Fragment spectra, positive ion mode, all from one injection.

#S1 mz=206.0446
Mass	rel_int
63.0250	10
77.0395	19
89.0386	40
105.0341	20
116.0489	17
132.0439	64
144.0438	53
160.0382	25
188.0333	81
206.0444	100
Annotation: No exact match. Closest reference: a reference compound, O=C(O)c1c[nH]c(=O)c2ccccc12 ([M+H]+ 190.0499), shifted by +15.9949 (+O). That gives C10H7NO4 ([M+H]+). The formula is firmer than the structure. Observed at 1.8 min.
Annotated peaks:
77.0395 C6H5+
89.0386 C7H5+
105.0341 C7H5O+
116.0489 C8H6N+ (loss of C2H2O4)
132.0439 C8H6NO+ (loss of C2H2O3)
144.0438 C9H6NO+ (loss of CH2O3)
188.0333 C10H6NO3+ (loss of H2O)
206.0444 precursor

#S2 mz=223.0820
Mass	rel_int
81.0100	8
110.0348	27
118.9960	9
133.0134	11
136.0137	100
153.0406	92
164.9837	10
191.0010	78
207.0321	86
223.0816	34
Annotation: C9H11N4O3+; most likely C9H10N4O3 as [M+H]+. No structure assigned. Class: Imidazopyrimidines. Observed at 1.8 min.
Annotated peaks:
110.0348 C4H4N3O+
153.0406 C5H5N4O2+ (loss of C4H6O)
223.0816 precursor

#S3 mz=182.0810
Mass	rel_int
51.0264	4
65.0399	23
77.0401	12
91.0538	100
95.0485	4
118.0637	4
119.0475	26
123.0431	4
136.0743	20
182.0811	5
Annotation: [M+H]+, C9H11NO3, NC(Cc1ccc(O)cc1)C(=O)O, Tyrosine [level 2]. Compound class: Organic acids and derivatives > Carboxylic acids and derivatives. Observed at 1.8 min.
Annotated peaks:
91.0538 C7H7+ benzyl/tropylium
95.0485 C6H7O+ (piece *c1ccc(O)cc1)
123.0431 C7H7O2+ (loss of C2H5NO)
182.0811 precursor

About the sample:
Source given for the study: vinegar
Mass spectrometer: Agilent 5977B,  TripleTOF5600
Material: commercial vinegar
Dataset: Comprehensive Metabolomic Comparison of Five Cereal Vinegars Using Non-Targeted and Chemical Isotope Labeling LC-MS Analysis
Tags: GC-MS, LC-MS
